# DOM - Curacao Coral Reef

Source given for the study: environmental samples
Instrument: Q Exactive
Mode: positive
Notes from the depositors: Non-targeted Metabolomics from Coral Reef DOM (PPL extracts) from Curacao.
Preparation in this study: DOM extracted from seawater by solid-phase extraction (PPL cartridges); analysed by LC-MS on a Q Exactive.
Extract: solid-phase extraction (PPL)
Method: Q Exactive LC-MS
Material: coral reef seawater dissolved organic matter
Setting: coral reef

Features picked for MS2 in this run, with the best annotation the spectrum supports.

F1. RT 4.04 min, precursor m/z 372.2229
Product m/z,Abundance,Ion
87.0441,4.5,C4H7O2+
89.0597,100.0,C4H9O2+
133.0858,72.7,C6H13O3+
140.0681,4.9,
177.1120,21.6,C8H17O4+
205.1069,4.8,
221.1385,3.4,
239.1496,3.5,
283.1751,4.2,C12H27O7+
327.2015,36.9,C14H31O8+
355.1950,9.6,C15H31O9+
ID: Likely formula C15H30O9 ([M+NH4]+, ion C15H34NO9+). Class: Carboxylic acids and derivatives. (p = 0.95).
Structure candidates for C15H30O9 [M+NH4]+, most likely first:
  O=COCCOCCOCCOCCOCCOCCOCCO (in silico) (0.22)
  O=C(O)CCOCCOCCOCCOCCOCCOCCO (0.05)
  other (0.73)

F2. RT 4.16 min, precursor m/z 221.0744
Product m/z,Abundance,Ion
90.9767,12.9,
164.0402,48.6,C8H8N2S+•
165.0477,8.0,C8H9N2S+
174.9852,1.5,
221.0743,100.0,C11H13N2OS+ precursor
ID: Likely formula C11H12N2OS ([M+H]+, ion C11H13N2OS+). (p = 0.98).
Structure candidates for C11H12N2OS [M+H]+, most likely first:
  1-(1-methylbenzimidazol-2-yl)sulfanylpropan-2-one, CC(=O)CSc1nc2ccccc2n1C (0.07)
  1-[(6-methyl-1H-benzimidazol-2-yl)sulfanyl]propan-2-one, CC(=O)CSc1nc2ccc(C)cc2[nH]1 (0.06)
  other (0.87)

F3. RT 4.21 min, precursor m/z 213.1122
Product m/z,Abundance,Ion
79.0542,5.8,C6H7+
83.0490,3.8,C5H7O+
83.0856,37.8,C6H11+
88.0756,5.9,
93.0700,14.4,C7H9+
95.0492,8.2,C6H7O+
95.0852,6.3,C7H11+
97.0646,4.4,C6H9O+
99.0437,6.6,C5H7O2+
107.0854,9.2,C8H11+
111.0804,26.7,C7H11O+
117.0696,5.7,C9H9+
121.0643,6.0,C8H9O+
121.1008,4.3,C9H13+
123.1165,6.6,C9H15+
129.0906,4.9,C7H13O2+
131.0858,12.3,C10H11+
135.0798,6.1,C9H11O+
139.0752,6.9,C8H11O2+
149.0960,17.3,C10H13O+
153.0907,3.9,C9H13O2+
157.0858,17.3,C8H13O3+
159.0803,14.9,C11H11O+
175.0965,26.9,C8H15O4+
177.0909,74.6,C11H13O2+
195.1008,21.7,C11H15O3+
195.1185,4.6,
213.1116,100.0,C11H17O4+ precursor
ID: Ion formula C11H17O4+; adduct and structure open. (p = 1.00)

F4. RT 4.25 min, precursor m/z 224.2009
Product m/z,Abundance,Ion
86.0964,4.7,C5H12N+
95.0491,40.1,C6H7O+
113.9636,3.1,
128.1433,56.2,C8H18N+
130.1589,100.0,C8H20N+
179.1064,4.3,
224.2007,75.0,C14H26NO+ precursor
ID: Ion formula C14H26NO+; adduct and structure open. (p = 0.98)

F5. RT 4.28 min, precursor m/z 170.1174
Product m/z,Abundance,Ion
79.0544,55.4,C6H7+
81.0700,75.6,C6H9+
91.0542,3.2,C7H7+
93.0698,6.6,C7H9+
107.0854,100.0,C8H11+
111.0803,8.2,
125.0960,7.9,
135.0803,4.4,C9H11O+
153.0909,4.0,
ID: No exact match. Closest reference: Octopamine, NCC(O)c1ccc(O)cc1 ([M+H]+ 154.0863), shifted by +16.0313 (+CH4). Ion C9H16NO2+, neutral C9H15NO2. The link is tentative.

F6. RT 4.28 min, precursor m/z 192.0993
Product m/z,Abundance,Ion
100.0756,6.0,C5H10NO+
119.0491,100.0,C8H7O+
192.1000,13.9,C9H15NNaO2+ precursor
ID: Ion formula C9H15NNaO2+; adduct and structure open. Another ion of the same compound would help confirm this. (p = 0.98)

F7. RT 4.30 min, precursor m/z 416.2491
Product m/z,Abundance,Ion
87.0440,3.5,
89.0597,100.0,C4H9O2+
117.0544,4.2,C5H9O3+
133.0858,77.7,C6H13O3+
177.1122,27.3,C8H17O4+
205.1072,10.5,C9H17O5+
221.1380,4.7,C10H21O5+
226.1435,9.2,C12H20NO3+
283.1745,4.7,C12H27O7+
327.1995,3.9,
353.2079,8.1,
371.2274,27.9,C16H35O9+
399.2249,7.0,
ID: Likely formula C17H34O10 ([M+NH4]+, ion C17H38NO10+). (p = 0.93).
Structure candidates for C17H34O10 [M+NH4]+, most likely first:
  O=COCCOCCOCCOCCOCCOCCOCCOCCO (in silico) (0.20)
  other (0.80)

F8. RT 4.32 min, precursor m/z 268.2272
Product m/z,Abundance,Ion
86.0965,1.6,C5H12N+
91.0544,0.6,C7H7+
93.0700,2.5,C7H9+
95.0855,1.5,C7H11+
97.0647,0.9,C6H9O+
100.0756,1.8,C5H10NO+
111.0803,1.3,C7H11O+
128.1433,6.7,C8H18N+
130.1590,10.4,C8H20N+
139.0392,0.8,
139.0749,1.1,C8H11O2+
195.0621,1.1,
212.1644,1.5,C12H22NO2+
222.9167,0.7,
268.2270,100.0,C16H30NO2+ precursor
ID: Ion formula C16H30NO2+; adduct and structure open. (p = 0.92)

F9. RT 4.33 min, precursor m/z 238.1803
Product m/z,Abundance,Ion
81.0699,1.6,C6H9+
87.0440,2.8,C4H7O2+
95.0853,2.1,C7H11+
101.0595,3.3,C5H9O2+
135.0798,3.0,C9H11O+
137.0596,34.1,C8H9O2+
137.1325,2.6,C10H17+
147.1168,2.5,C11H15+
151.0759,2.3,C9H11O2+
165.1270,2.8,C11H17O+
175.1111,7.2,C12H15O+
182.0555,1.6,
182.1174,10.9,C10H16NO2+
193.1221,33.6,C12H17O2+
193.1405,4.4,
197.1194,2.2,
220.1688,1.7,C14H22NO+
223.1563,4.3,C13H21NO2+•
235.1219,1.7,
238.1797,100.0,C14H24NO2+ precursor
ID: Likely formula C14H23NO2 ([M+H]+, ion C14H24NO2+). (p = 0.74)

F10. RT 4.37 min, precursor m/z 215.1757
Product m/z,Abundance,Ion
95.0854,5.8,C7H11+
107.0855,11.1,C8H11+
125.0960,7.2,C8H13O+
135.0804,8.6,
153.0911,12.9,
170.1177,5.7,C9H16NO2+
170.1539,17.5,C10H20NO+
198.1489,100.0,C11H20NO2+
215.1755,19.5,C11H23N2O2+ precursor
ID: Likely formula C11H22N2O2 ([M+H]+, ion C11H23N2O2+). (p = 0.75).
Structure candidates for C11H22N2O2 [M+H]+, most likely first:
  CN(C)C(=O)CCCCCCCC(N)=O (in silico) (0.11)
  N'-ethylnonanediamide, CCNC(=O)CCCCCCCC(N)=O (0.07)
  other (0.82)

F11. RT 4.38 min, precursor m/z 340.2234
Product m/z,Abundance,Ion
96.0809,6.0,C6H10N+
114.0553,5.9,C5H8NO2+
114.0914,100.0,C6H12NO+
131.1180,11.6,C6H15N2O+
182.1176,3.2,
210.1127,6.2,C11H16NO3+
340.2231,21.3,C17H30N3O4+ precursor
ID: Likely formula C17H29N3O4 ([M+H]+, ion C17H30N3O4+). (p = 0.87)

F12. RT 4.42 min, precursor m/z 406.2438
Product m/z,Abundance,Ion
144.1016,10.3,C7H14NO2+
162.1129,3.3,
236.1492,100.0,C10H22NO5+
388.2333,41.8,C19H34NO7+
406.2431,85.0,C19H36NO8+ precursor
ID: Likely formula C19H35NO8 ([M+H]+, ion C19H36NO8+). Class: Fatty Acyls. (p = 0.97)

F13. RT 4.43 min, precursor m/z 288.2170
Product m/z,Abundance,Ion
86.0956,35.7,C5H12N+
87.0432,3.0,
100.1121,8.6,C6H14N+
116.1070,4.7,C6H14NO+
129.1510,4.0,
130.1590,31.2,C8H20N+
142.1590,19.6,C9H20N+
158.1176,3.3,
161.1414,3.0,
172.1700,3.3,
214.1801,100.0,C12H24NO2+
215.1883,3.9,
216.1953,3.4,
270.2091,4.3,
288.2184,79.2,C15H30NO4+ precursor
ID: Ion formula C15H30NO4+; adduct and structure open. (p = 0.94)

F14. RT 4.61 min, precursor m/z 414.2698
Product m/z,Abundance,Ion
87.0441,4.1,C4H7O2+
89.0598,35.8,C4H9O2+
115.0754,100.0,C6H11O2+
133.0860,20.8,C6H13O3+
159.1015,7.1,C8H15O3+
177.1118,8.3,C8H17O4+
414.2686,4.7,C18H40NO9+ precursor
ID: Likely formula C18H36O9 ([M+NH4]+, ion C18H40NO9+). Class: Organooxygen compounds. (p = 0.91).
Structure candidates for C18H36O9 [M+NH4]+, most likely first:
  C=COCCOCCOCCOCCOCCOCCOCCOCCO (0.46)
  CCCC(=O)OCCOCCOCCOCCOCCOCCOCCO (0.05)
  1,4,7,10,13,16,19,22,25-nonaoxacycloheptacosane, C1COCCOCCOCCOCCOCCOCCOCCOCCO1 (0.03)
  other (0.46)

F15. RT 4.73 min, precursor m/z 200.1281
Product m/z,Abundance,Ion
83.0856,25.3,C6H11+
88.9684,8.6,
93.0699,8.0,C7H9+
97.1012,80.6,C7H13+
100.0393,8.8,C4H6NO2+
107.0855,19.1,C8H11+
109.1012,17.6,C8H13+
114.9715,11.3,
119.0855,16.6,C9H11+
125.0961,100.0,C8H13O+
125.9609,7.2,
128.9507,57.7,
135.0803,8.2,C9H11O+
135.9453,19.7,
136.1121,8.4,C9H14N+
137.0960,19.7,C9H13O+
146.9612,31.2,
153.0909,7.6,C9H13O2+
153.9560,10.9,
154.1224,8.0,C9H16NO+
158.9612,21.3,
164.1068,7.3,C10H14NO+
165.0909,23.0,C10H13O2+
170.1174,7.8,C9H16NO2+
171.1014,19.1,C9H15O3+
176.9711,8.4,
182.1175,76.0,C10H16NO2+
189.1120,86.0,
ID: Ion formula C10H18NO3+; adduct and structure open. (p = 0.97)

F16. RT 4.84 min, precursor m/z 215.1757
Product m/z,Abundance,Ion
81.0700,9.1,C6H9+
85.0650,9.2,C5H9O+
88.1123,10.0,C5H14N+
91.0542,6.6,C7H7+
93.0698,15.1,C7H9+
95.0493,6.2,C6H7O+
95.0857,7.1,C7H11+
99.0442,10.8,C5H7O2+
100.0762,5.9,C5H10NO+
105.0701,10.2,C8H9+
107.0855,15.6,C8H11+
109.0645,7.0,C7H9O+
109.1015,6.0,C8H13+
117.0371,11.1,
119.0855,11.0,C9H11+
121.1011,9.3,C9H13+
128.0709,6.8,C6H10NO2+
133.1014,23.7,C10H13+
135.1168,12.9,C10H15+
137.0957,6.8,C9H13O+
147.1167,12.0,
151.1118,20.1,C10H15O+
170.1540,64.3,C10H20NO+
179.1066,21.6,
197.0996,6.2,
197.1178,5.8,
198.1489,100.0,C11H20NO2+
215.1774,6.0,C11H23N2O2+ precursor
ID: Likely formula C11H22N2O2 ([M+H]+, ion C11H23N2O2+). (p = 0.95).
Structure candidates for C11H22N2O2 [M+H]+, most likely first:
  N'-pentylhexanediamide, CCCCCNC(=O)CCCCC(N)=O (0.21)
  N'-(3-methylbutyl)hexanediamide, CC(C)CCNC(=O)CCCCC(N)=O (0.03)
  other (0.76)

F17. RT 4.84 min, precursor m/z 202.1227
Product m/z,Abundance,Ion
88.0758,8.0,C4H10NO+
128.9510,1.0,
132.9697,1.2,
150.9806,1.0,
156.1384,1.1,
167.1067,1.5,
171.0812,1.8,C12H11O+
174.0913,25.1,C11H12NO+
184.0755,0.9,
202.1226,100.0,C13H16NO+ precursor
ID: Ion formula C13H16NO+; adduct and structure open. Class: Quinolines and derivatives. (p = 0.99).
Structure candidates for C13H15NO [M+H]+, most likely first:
  6-ethoxy-2,4-dimethylquinoline, CCOc1ccc2nc(C)cc(C)c2c1 (0.21)
  other (0.79)

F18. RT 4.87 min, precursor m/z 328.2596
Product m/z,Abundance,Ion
114.0914,100.0,C6H12NO+
131.1180,8.2,C6H15N2O+
197.1644,4.3,C11H21N2O+
198.1488,3.8,
226.1914,3.9,
227.1753,15.3,C12H23N2O2+
228.1604,5.2,
244.2021,8.2,C12H26N3O2+
310.2442,3.1,
311.2336,3.4,
328.2591,24.0,C17H34N3O3+ precursor
ID: Likely formula C17H33N3O3 ([M+H]+, ion C17H34N3O3+). (p = 0.93).
Structure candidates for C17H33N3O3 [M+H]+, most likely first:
  CCCCC(=O)NCCCCCC(=O)NCCCCCC(N)=O (in silico) (0.15)
  other (0.85)

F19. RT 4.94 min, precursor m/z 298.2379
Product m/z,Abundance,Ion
100.1121,33.8,C6H14N+
136.0214,3.9,
142.1590,100.0,C9H20N+
298.2379,82.3,C17H32NO3+ precursor
ID: Ion formula probably C17H32NO3+. (p = 0.65)

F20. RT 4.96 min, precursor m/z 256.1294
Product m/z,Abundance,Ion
147.0551,3.1,
175.0502,87.7,C9H7N2O2+
207.0764,100.0,C10H11N2O3+
239.1026,31.3,C11H15N2O4+
ID: Likely formula C11H14N2O4 ([M+NH4]+, ion C11H18N3O4+). Class: Benzene and substituted derivatives. (p = 0.98).
Structure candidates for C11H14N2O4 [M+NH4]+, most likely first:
  Obtucarbamate A, COC(=O)Nc1ccc(C)c(NC(=O)OC)c1 (0.21)
  Obtucarbamate B, COC(=O)Nc1cccc(NC(=O)OC)c1C (0.04)
  other (0.75)

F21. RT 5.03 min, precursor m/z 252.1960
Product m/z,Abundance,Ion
101.0598,34.6,C5H9O2+
142.1591,5.1,C9H20N+
151.0755,39.8,C9H11O2+
161.1325,4.3,C12H17+
165.0913,10.8,C10H13O2+
179.1436,3.7,
189.1274,14.9,C13H17O+
196.1331,18.0,C11H18NO2+
207.1380,100.0,C13H19O2+
223.1568,15.6,C13H21NO2+•
252.1961,74.6,C15H26NO2+ precursor
ID: Ion formula C15H26NO2+; adduct and structure open. (p = 0.99)

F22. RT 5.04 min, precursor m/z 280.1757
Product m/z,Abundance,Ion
83.0856,8.8,C6H11+
97.1013,22.3,C7H13+
101.0600,3.0,
107.0854,6.5,C8H11+
111.0806,3.9,
113.0597,100.0,C6H9O2+
125.0961,35.0,C8H13O+
135.0807,3.8,
153.0908,4.3,C9H13O2+
171.1012,13.0,C9H15O3+
189.1122,49.1,C9H17O4+
201.1118,12.7,C10H17O4+
227.1055,3.1,
227.1279,76.8,C12H19O4+
245.1384,87.5,C12H21O5+
263.1489,3.2,
ID: Likely formula C12H22O6 ([M+NH4]+, ion C12H26NO6+). (p = 0.98)
